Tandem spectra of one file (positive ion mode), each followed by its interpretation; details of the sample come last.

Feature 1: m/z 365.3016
data = [(174.1490,100,"C9H20NO2+"),(365.3011,35,"C18H41N2O5+ precursor"),(156.1385,20,"C9H18NO+"),(98.0965,9,"C6H12N+"),(116.1071,3),(114.0914,3)]
Annotation: Ion C18H41N2O5+, likely [M+H]+ of C18H40N2O5; structure open. Class: Organonitrogen compounds. tR 0.9 min.
Ranked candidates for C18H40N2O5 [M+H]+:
- CC(O)CN(CC(C)O)CC(C)OC(C)CN(CC(C)O)CC(C)O: 0.42
- CC(O)CN(CC(C)O)C(C)COCC(C)N(CC(C)O)CC(C)O (in silico): 0.08
- other: 0.50

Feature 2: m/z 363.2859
data = [(345.2751,100,"C18H37N2O4+ loss of H2O"),(156.1385,91,"C9H18NO+"),(154.1228,85,"C9H16NO+"),(174.1491,48,"C9H20NO2+"),(172.1333,44,"C9H18NO2+"),(112.0758,20,"C6H10NO+"),(98.0965,11,"C6H12N+"),(192.1593,8,"C9H22NO3+"),(116.1073,7,"C6H14NO+"),(114.0913,6,"C6H12NO+"),(212.1647,6),(345.1434,5),(222.1122,5),(167.0821,5,"C8H11N2O2+")]
Annotation: Ion C18H39N2O5+, likely [M+H]+ of C18H38N2O5; structure open. tR 0.9 min.

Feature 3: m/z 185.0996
data = [(185.0999,100,"C10H17OS+ precursor"),(123.0805,56),(95.0856,20,"C7H11+ loss of C3H6OS"),(167.1067,13),(109.0649,13,"C7H9O+ loss of C3H8S"),(81.0701,12,"C6H9+"),(149.0963,12),(139.0391,11),(125.0962,10,"C8H13O+ loss of C2H4S"),(107.0856,10,"C8H11+ loss of C2H6OS"),(93.0699,9,"C7H9+ loss of C3H8OS"),(121.1012,8),(131.0856,7,"C10H11+ loss of H6OS"),(123.0442,6)]
Annotation: The ion is C10H17OS+. tR 0.9 min.

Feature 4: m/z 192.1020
data = [(192.1019,100,"C11H14NO2+ precursor"),(119.0492,20,"C8H7O+ loss of C3H7NO"),(116.1071,5),(98.0965,4),(139.0755,3),(157.0861,3),(174.1495,2),(100.0758,1,"C5H10NO+ loss of C6H4O"),(111.0805,1,"C7H11O+ loss of C4H3NO"),(148.1122,1,"C10H14N+ loss of CO2"),(174.0903,1),(160.0867,1),(146.0963,1,"C10H12N+ loss of CH2O2"),(177.0782,1)]
Annotation: The ion is C11H14NO2+. tR 0.9 min.

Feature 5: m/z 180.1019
data = [(180.1020,100,"C10H14NO2+ precursor"),(162.0915,21,"C10H12NO+ loss of H2O"),(122.0601,5,"C7H8NO+ loss of C3H6O"),(134.0965,5,"C9H12N+ loss of CH2O2"),(162.0546,3),(152.0710,2,"C8H10NO2+ loss of C2H4"),(136.0759,2,"C8H10NO+ loss of C2H4O"),(120.0809,2,"C8H10N+ loss of C2H4O2"),(120.0577,2),(124.0396,2,"C6H6NO2+ loss of C4H8"),(138.0913,2,"C8H12NO+ loss of C2H2O"),(106.0654,2,"C7H8N+ loss of C3H6O2"),(134.0599,2,"C8H8NO+ loss of C2H6O"),(152.1072,1,"C9H14NO+ loss of CO")]
Annotation: Ion C10H14NO2+, likely [M+H]+ of C10H13NO2; structure open. tR 1.0 min.
Ranked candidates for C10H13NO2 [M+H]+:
- fusaric acid, CCCCc1ccc(C(=O)O)nc1: 0.10
- 3-(5-ethyl-2-pyridinyl)propanoic acid, CCc1ccc(CCC(=O)O)nc1: 0.04
- other: 0.86

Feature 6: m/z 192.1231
data = [(139.0755,100),(157.0861,91,"C8H13O3+ loss of H2O + NH3"),(119.0493,49),(111.0805,38,"C7H11O+ loss of CH7NO3"),(129.0547,37,"C6H9O3+ loss of C2H9NO"),(115.0755,29,"C6H11O2+ loss of C2H7NO2"),(97.0649,23,"C6H9O+ loss of C2H9NO3"),(175.0966,17,"C8H15O4+ loss of NH3"),(101.0598,15,"C5H9O2+ loss of C3H9NO2"),(157.0502,9),(129.0910,8,"C7H13O2+ loss of CH5NO2"),(83.0857,6,"C6H11+"),(175.0607,6),(127.0755,4,"C7H11O2+ loss of CH7NO2")]
Annotation: The ion is C8H18NO4+. tR 1.1 min.

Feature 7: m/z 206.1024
data = [(125.0598,100),(171.0653,86,"C8H11O4+ loss of H2O + NH3"),(153.0911,83),(153.0548,35,"C8H9O3+ loss of 2 H2O + NH3"),(143.0704,33,"C7H11O3+ loss of CH5NO2"),(125.0960,14),(171.1013,13),(99.0441,11,"C5H7O2+"),(97.0649,8,"C6H9O+"),(135.0441,8,"C8H7O2+ loss of H9NO3"),(189.1124,7),(99.0803,7,"C6H11O+"),(188.0827,6),(189.0579,6)]
Annotation: Ion C8H16NO5+, likely [M+NH4]+ of C8H12O5; structure open. tR 1.2 min.

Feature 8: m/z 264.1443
data = [(151.0756,100,"C9H11O2+"),(211.0967,98,"C11H15O4+ loss of 2 H2O + NH3"),(183.1017,73,"C10H15O3+ loss of CH7NO3"),(165.0912,71),(229.1071,67,"C11H17O5+ loss of H2O + NH3"),(193.0860,32,"C11H13O3+ loss of H9NO3"),(155.0704,32,"C8H11O3+"),(133.0648,30,"C9H9O+"),(99.0442,27,"C5H7O2+"),(123.0804,27),(229.0717,23),(169.0860,22,"C9H13O3+ loss of C2H9NO3"),(113.0599,20,"C6H9O2+"),(211.0626,16)]
Annotation: The ion is C11H22NO6+. tR 1.3 min.

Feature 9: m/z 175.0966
data = [(139.0754,100),(115.0754,96,"C6H11O2+ loss of C2H4O2"),(111.0805,83,"C7H11O+ loss of CH2O2 + H2O"),(97.0649,82,"C6H9O+ loss of C2H6O3"),(157.0861,56,"C8H13O3+ loss of H2O"),(129.0547,35,"C6H9O3+ loss of C2H6O"),(101.0598,25,"C5H9O2+ loss of C3H6O2"),(129.0911,23,"C7H13O2+ loss of CH2O2"),(83.0857,16,"C6H11+ loss of C2H4O4"),(127.0754,15,"C7H11O2+ loss of CH4O2"),(111.0441,13,"C6H7O2+ loss of C2H8O2"),(93.0700,9,"C7H9+ loss of CH6O4"),(97.0286,7,"C5H5O2+ loss of C3H10O2"),(85.0649,6,"C5H9O+ loss of C3H6O3")]
Annotation: The ion is C8H15O4+. tR 1.3 min.

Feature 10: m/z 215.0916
data = [(109.0649,100,"C7H9O+"),(169.0861,57,"C9H13O3+ loss of CH2O2"),(151.0755,33,"C9H11O2+ loss of CH2O2 + H2O"),(179.0704,28,"C10H11O3+ loss of 2 H2O"),(95.0492,24,"C6H7O+"),(155.0704,19,"C8H11O3+ loss of C2H4O2"),(81.0701,17,"C6H9+"),(141.0909,17,"C8H13O2+ loss of C2H2O3"),(123.0805,16),(127.0753,15,"C7H11O2+ loss of C3H4O3"),(137.0599,15,"C8H9O2+ loss of C2H6O3"),(197.0809,13,"C10H13O4+ loss of H2O"),(99.0440,13,"C5H7O2+"),(135.0804,9)]
Annotation: The ion is C10H15O5+. tR 1.5 min.

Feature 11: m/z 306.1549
data = [(174.1490,100,"C9H20NO2+"),(156.1384,52,"C9H18NO+"),(253.1070,42,"C13H17O5+ loss of 2 H2O + NH3"),(288.1815,38),(98.0965,37),(271.1182,25,"C13H19O6+ loss of H2O + NH3"),(235.0962,21,"C13H15O4+ loss of H9NO3"),(116.1071,19),(225.1122,17,"C12H17O4+ loss of CH7NO3"),(207.1020,17,"C12H15O3+ loss of CH9NO4"),(193.0858,17,"C11H13O3+"),(165.0909,15),(192.1594,13,"C9H22NO3+"),(271.0819,13)]
Annotation: The ion is C13H24NO7+. tR 1.6 min.

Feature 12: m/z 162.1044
data = [(162.1045,100,"C8H17ClN+ precursor"),(126.1278,12,"C8H16N+ loss of HCl"),(81.0701,10,"C6H9+ loss of C2H8ClN"),(127.0755,2),(115.0755,1),(79.0545,1),(85.0650,1)]
Annotation: Ion C8H17ClN+, likely [M+H]+ of C8H16ClN; structure open. tR 1.7 min.
Ranked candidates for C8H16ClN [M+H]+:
- 2-chloro-N-ethylcyclohexan-1-amine, CCNC1CCCCC1Cl: 0.14
- 2-chloro-N,N-dimethylcyclohexan-1-amine, CN(C)C1CCCCC1Cl: 0.03
- other: 0.83

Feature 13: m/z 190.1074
data = [(127.0755,100,"C7H11O2+ loss of CH5NO2"),(155.0704,66,"C8H11O3+ loss of H2O + NH3"),(113.0597,42,"C6H9O2+ loss of C2H7NO2"),(109.0649,39,"C7H9O+ loss of CH7NO3"),(173.0812,33,"C8H13O4+ loss of NH3"),(126.0631,29),(85.0649,24,"C5H9O+"),(81.0701,22,"C6H9+"),(172.1333,20),(82.0735,19),(137.0597,19,"C8H9O2+ loss of 2 H2O + NH3"),(95.0491,15,"C6H7O+ loss of C2H9NO3"),(105.0337,13,"C7H5O+ loss of CH11NO3"),(99.0441,11,"C5H7O2+ loss of C3H9NO2")]
Annotation: The ion is C8H16NO4+. tR 1.7 min.

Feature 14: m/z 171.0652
data = [(125.0598,100),(153.0911,40),(81.0701,38,"C6H9+ loss of C2H2O4"),(111.0805,28),(97.0649,24,"C6H9O+ loss of C2H2O3"),(109.0649,22,"C7H9O+ loss of CH2O3"),(111.0441,21,"C6H7O2+ loss of C2H4O2"),(79.0545,20,"C6H7+ loss of C2H4O4"),(95.0492,12,"C6H7O+ loss of C2H4O3"),(135.0806,12),(100.1121,11),(83.0493,9,"C5H7O+ loss of C3H4O3"),(93.0700,9,"C7H9+ loss of CH2O4"),(125.0961,9)]
Annotation: The ion is C8H11O4+. tR 1.8 min.

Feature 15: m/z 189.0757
data = [(125.0598,100),(81.0701,91,"C6H9+"),(97.0649,30,"C6H9O+ loss of C2H4O4"),(79.0545,30,"C6H7+"),(171.0653,27,"C8H11O4+ loss of H2O"),(111.0441,27,"C6H7O2+ loss of C2H6O3"),(153.0911,25),(129.0547,21,"C6H9O3+ loss of C2H4O2"),(153.0548,19,"C8H9O3+ loss of 2 H2O"),(101.0598,17,"C5H9O2+ loss of C3H4O3"),(109.0649,14,"C7H9O+ loss of CH4O4"),(83.0494,12,"C5H7O+"),(125.0961,9),(95.0492,9,"C6H7O+ loss of C2H6O4")]
Annotation: Ion C8H13O5+, likely [M+H]+ of C8H12O5; structure open. tR 1.8 min.

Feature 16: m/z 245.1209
data = [(245.1208,100,"C12H21O3S+ precursor"),(153.0912,28),(111.0805,12,"C7H11O+"),(95.0492,9,"C6H7O+"),(123.0805,6),(228.1597,4),(114.0914,4),(165.0910,4),(97.0649,3,"C6H9O+"),(95.0855,3,"C7H11+"),(93.0700,3,"C7H9+"),(99.0442,2,"C5H7O2+"),(183.1018,2,"C10H15O3+ loss of C2H6S"),(163.0755,2,"C10H11O2+ loss of C2H10OS")]
Annotation: Level 4: C12H21O3S+. tR 2.0 min.

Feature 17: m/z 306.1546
data = [(253.1072,100,"C13H17O5+ loss of 2 H2O + NH3"),(271.1180,56,"C13H19O6+ loss of H2O + NH3"),(235.0965,50,"C13H15O4+ loss of H9NO3"),(165.0911,41),(207.1015,39,"C12H15O3+ loss of CH9NO4"),(225.1117,37,"C12H17O4+ loss of CH7NO3"),(141.0547,34,"C7H9O3+"),(183.1016,32,"C10H15O3+"),(193.0858,31,"C11H13O3+"),(95.0492,26,"C6H7O+"),(289.1281,23,"C13H21O7+ loss of NH3"),(125.0596,23),(189.0911,22,"C12H13O2+"),(99.0441,21,"C5H7O2+")]
Annotation: The ion is C13H24NO7+. tR 2.0 min.

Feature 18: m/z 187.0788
data = [(187.0787,100,"C9H15O2S+ precursor"),(151.0755,17,"C9H11O2+ loss of H4S"),(109.0649,14,"C7H9O+ loss of C2H6OS"),(95.0856,12,"C7H11+ loss of C2H4O2S"),(81.0701,11,"C6H9+"),(107.0855,8,"C8H11+ loss of CH4O2S"),(169.0858,7),(123.0804,7),(141.0911,7,"C8H13O2+ loss of CH2S"),(111.0441,6,"C6H7O2+ loss of C3H8S"),(99.0442,6,"C5H7O2+ loss of C4H8S"),(93.0700,5,"C7H9+ loss of C2H6O2S"),(111.0265,5,"C6H7S+ loss of C3H8O2"),(95.0492,5,"C6H7O+ loss of C3H8OS")]
Annotation: Ion formula probably C9H15O2S+. tR 2.0 min.

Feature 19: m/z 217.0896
data = [(95.0492,100,"C6H7O+"),(153.0912,53),(217.0889,34,"C10H17O3S+ precursor"),(109.0649,28,"C7H9O+"),(95.0856,27,"C7H11+"),(85.0649,17,"C5H9O+"),(155.1068,14,"C9H15O2+ loss of CH2OS"),(83.0494,12,"C5H7O+"),(199.0961,12),(93.0700,10,"C7H9+"),(181.0857,10,"C10H13O3+ loss of H4S"),(141.0547,10,"C7H9O3+ loss of C3H8S"),(199.0783,10,"C10H15O2S+ loss of H2O"),(111.0441,9,"C6H7O2+")]
Annotation: The ion is best explained as C10H17O3S+. tR 2.1 min.

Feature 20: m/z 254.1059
data = [(139.0755,100),(219.0688,57,"C9H15O4S+ loss of H2O + NH3"),(111.0805,49,"C7H11O+"),(237.0792,16,"C9H17O5S+ loss of NH3"),(157.0862,12,"C8H13O3+ loss of CH7NO2S"),(81.0007,8,"CH5O2S+"),(201.0581,5,"C9H13O3S+ loss of 2 H2O + NH3"),(121.0650,5,"C8H9O+"),(254.1053,4,"C9H20NO5S+ precursor"),(95.0857,3),(93.0699,3),(137.0962,3),(87.0441,3),(97.0649,2)]
Annotation: Ion C9H20NO5S+, likely [M+NH4]+ of C9H16O5S; structure open. tR 2.1 min.

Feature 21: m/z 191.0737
data = [(173.0633,100,"C8H13O2S+ loss of H2O"),(145.0683,16,"C7H13OS+ loss of CH2O2"),(191.0718,10,"C8H15O3S+ precursor"),(123.0805,9),(155.0526,7,"C8H11OS+ loss of 2 H2O"),(95.0856,6,"C7H11+ loss of CH4O3S"),(93.0700,3),(113.0421,2),(81.0701,2)]
Annotation: The ion is C8H15O3S+. tR 2.1 min.

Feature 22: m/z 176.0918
data = [(141.0547,100,"C7H9O3+ loss of H2O + NH3"),(113.0598,55,"C6H9O2+ loss of CH5NO2"),(159.0653,42,"C7H11O4+ loss of NH3"),(95.0492,6,"C6H7O+ loss of CH7NO3"),(99.0441,6,"C5H7O2+ loss of C2H7NO2"),(123.0442,5,"C7H7O2+ loss of 2 H2O + NH3")]
Annotation: Ion C7H14NO4+, likely [M+NH4]+ of C7H10O4; structure open. tR 2.2 min.

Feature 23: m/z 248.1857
data = [(155.1068,100,"C9H15O2+ loss of C3H11NO2"),(213.0761,72),(185.1174,64,"C10H17O3+ loss of C2H9NO"),(109.0649,58,"C7H9O+"),(195.0654,52),(195.1017,49),(185.0812,48),(167.1068,47,"C10H15O2+ loss of C2H11NO2"),(167.0705,44),(127.0754,35,"C7H11O2+"),(153.0549,31),(213.1115,31),(231.0867,31),(97.0649,28,"C6H9O+")]
Annotation: Ion C12H26NO4+, likely [M+NH4]+ of C12H22O4; structure open. tR 2.3 min.

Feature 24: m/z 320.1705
data = [(267.1232,100,"C14H19O5+ loss of 2 H2O + NH3"),(249.1121,66,"C14H17O4+ loss of H9NO3"),(125.0598,51),(285.1336,50,"C14H21O6+ loss of H2O + NH3"),(179.1070,40,"C11H15O2+"),(267.0872,40),(99.0442,37,"C5H7O2+"),(285.0970,35),(231.1015,32,"C14H15O3+ loss of H11NO4"),(221.1171,30,"C13H17O3+ loss of CH9NO4"),(151.0756,29,"C9H11O2+"),(249.1489,28),(109.0648,27,"C7H9O+"),(303.1434,27,"C14H23O7+ loss of NH3")]
Annotation: Ion C14H26NO7+, likely [M+NH4]+ of C14H22O7; structure open. tR 2.3 min.

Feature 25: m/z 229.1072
data = [(169.0861,100,"C9H13O3+ loss of C2H4O2"),(183.1016,36,"C10H15O3+ loss of CH2O2"),(165.0912,35),(151.0755,32,"C9H11O2+ loss of C2H6O3"),(193.0861,28,"C11H13O3+ loss of 2 H2O"),(99.0441,26,"C5H7O2+"),(123.0805,24),(211.0960,24,"C11H15O4+ loss of H2O"),(109.0649,20,"C7H9O+"),(153.0548,18,"C8H9O3+ loss of C3H8O2"),(95.0492,15,"C6H7O+"),(141.0910,14,"C8H13O2+ loss of C3H4O3"),(95.0856,13,"C7H11+"),(147.0805,12,"C10H11O+ loss of CH6O4")]
Annotation: Ion C11H17O5+, likely [M+H]+ of C11H16O5; structure open. tR 2.3 min.

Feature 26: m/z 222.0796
data = [(205.0531,100,"C8H13O4S+ loss of NH3"),(187.0425,63,"C8H11O3S+ loss of H2O + NH3"),(137.0598,16,"C8H9O2+ loss of H7NO2S"),(169.0320,11,"C8H9O2S+ loss of 2 H2O + NH3"),(222.0790,10,"C8H16NO4S+ precursor"),(121.0648,9,"C8H9O+"),(123.0805,9),(125.0598,9),(116.0707,8),(107.0492,7,"C7H7O+"),(95.0856,6,"C7H11+"),(141.0912,6,"C8H13O2+ loss of H3NO2S"),(107.0855,5,"C8H11+"),(204.0768,4)]
Annotation: The ion is C8H16NO4S+. tR 2.4 min.

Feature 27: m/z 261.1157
data = [(167.0527,100,"C9H11OS+ loss of C3H10O3"),(243.1051,41,"C12H19O3S+ loss of H2O"),(99.0264,34,"C5H7S+"),(125.0421,21,"C7H9S+"),(149.0963,15),(109.0649,14,"C7H9O+"),(165.0734,11,"C10H13S+ loss of C2H8O4"),(143.0527,10,"C7H11OS+"),(135.0805,8),(183.0838,8,"C10H15OS+ loss of C2H6O3"),(107.0856,7,"C8H11+"),(131.0855,7,"C10H11+"),(207.1027,6,"C12H15O3+ loss of H6OS"),(225.0956,6)]
Annotation: Ion formula probably C12H21O4S+. tR 2.4 min.

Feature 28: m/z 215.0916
data = [(99.0441,100,"C5H7O2+"),(137.0598,30,"C8H9O2+ loss of C2H6O3"),(109.0649,26,"C7H9O+"),(93.0700,21,"C7H9+"),(95.0492,21,"C6H7O+"),(179.0704,19,"C10H11O3+ loss of 2 H2O"),(151.0755,17,"C9H11O2+ loss of CH2O2 + H2O"),(197.0810,17,"C10H13O4+ loss of H2O"),(105.0700,11,"C8H9+"),(139.0390,10,"C7H7O3+ loss of C3H8O2"),(97.0649,10,"C6H9O+"),(123.0805,10),(167.0705,10,"C9H11O3+ loss of CH4O2"),(169.0863,9,"C9H13O3+ loss of CH2O2")]
Annotation: The ion is C10H15O5+. tR 2.5 min.

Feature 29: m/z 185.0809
data = [(125.0598,100),(139.0755,19),(111.0805,17,"C7H11O+ loss of C2H2O3"),(121.0649,13,"C8H9O+ loss of CH2O2 + H2O"),(97.0649,11,"C6H9O+ loss of C3H4O3"),(167.0704,9,"C9H11O3+ loss of H2O"),(149.0599,4,"C9H9O2+ loss of 2 H2O"),(109.0649,4,"C7H9O+ loss of C2H4O3"),(135.0442,4,"C8H7O2+ loss of CH6O2"),(185.0814,3,"C9H13O4+ precursor"),(93.0700,3,"C7H9+ loss of C2H4O4"),(79.0545,3,"C6H7+"),(167.1069,2),(83.0493,2,"C5H7O+")]
Annotation: Level 3: related to the [M+H]+ ion of Papyracillic acid A, C=C1C(C)C(C)(O)OC12OC(=O)C=C2OC, with -C2H2O (-42.0106 Da). 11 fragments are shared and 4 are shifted. Formula C9H12O4, [M+H]+. The scaffold is a hypothesis. tR 2.6 min.

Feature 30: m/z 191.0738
data = [(173.0633,100,"C8H13O2S+ loss of H2O"),(145.0683,14,"C7H13OS+ loss of CH2O2"),(191.0726,14,"C8H15O3S+ precursor"),(123.0805,7),(155.0527,6,"C8H11OS+ loss of 2 H2O"),(95.0856,5,"C7H11+ loss of CH4O3S"),(93.0701,3),(109.0650,2),(149.0965,2),(145.1010,2)]
Annotation: The ion is C8H15O3S+. tR 2.6 min.

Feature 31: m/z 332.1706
data = [(279.1228,100,"C15H19O5+ loss of 2 H2O + NH3"),(297.0970,69),(297.1337,62,"C15H21O6+ loss of H2O + NH3"),(279.0867,55),(261.1123,52,"C15H17O4+ loss of H9NO3"),(99.0441,48,"C5H7O2+"),(251.0913,36,"C13H15O5+ loss of C2H11NO2"),(315.1070,32),(233.1180,30,"C14H17O3+ loss of CH9NO4"),(109.0649,27,"C7H9O+"),(95.0492,25,"C6H7O+"),(149.0599,24,"C9H9O2+"),(219.1017,24,"C13H15O3+"),(233.0809,23,"C13H13O4+ loss of C2H13NO3")]
Annotation: Ion C15H26NO7+, likely [M+NH4]+ of C15H22O7; structure open. tR 2.6 min.

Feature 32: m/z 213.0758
data = [(111.0441,100,"C6H7O2+"),(177.0549,73,"C10H9O3+ loss of 2 H2O"),(195.0653,64,"C10H11O4+ loss of H2O"),(133.0649,63,"C9H9O+ loss of CH4O4"),(149.0599,58,"C9H9O2+ loss of CH2O2 + H2O"),(213.0762,52,"C10H13O5+ precursor"),(153.0549,44,"C8H9O3+ loss of C2H4O2"),(195.1015,43),(167.0704,41,"C9H11O3+ loss of CH2O2"),(125.0598,38),(177.0909,38),(149.0962,32),(107.0492,29,"C7H7O+"),(109.0649,28,"C7H9O+")]
Annotation: The ion is C10H13O5+. tR 2.6 min.

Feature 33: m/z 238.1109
data = [(203.0737,100,"C9H15O3S+ loss of H2O + NH3"),(221.0844,12,"C9H17O4S+ loss of NH3"),(121.1013,11),(95.0856,6,"C7H11+"),(81.0701,4,"C6H9+"),(93.0700,3),(238.1096,3,"C9H20NO4S+ precursor"),(123.0804,2)]
Annotation: Ion C9H20NO4S+, likely [M+NH4]+ of C9H16O4S; structure open. tR 2.7 min.

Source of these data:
Source given for the study: environmental samples
Instrument: Q Exactive
Study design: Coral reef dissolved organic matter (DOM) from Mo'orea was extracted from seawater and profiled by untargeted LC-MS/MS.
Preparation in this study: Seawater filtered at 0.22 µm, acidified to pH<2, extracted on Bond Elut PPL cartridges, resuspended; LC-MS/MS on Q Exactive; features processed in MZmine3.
Setting: coral reef, Mo'orea
Method: Q Exactive LC-MS/MS, PPL extract
Material: seawater DOM (PPL extract)
Title: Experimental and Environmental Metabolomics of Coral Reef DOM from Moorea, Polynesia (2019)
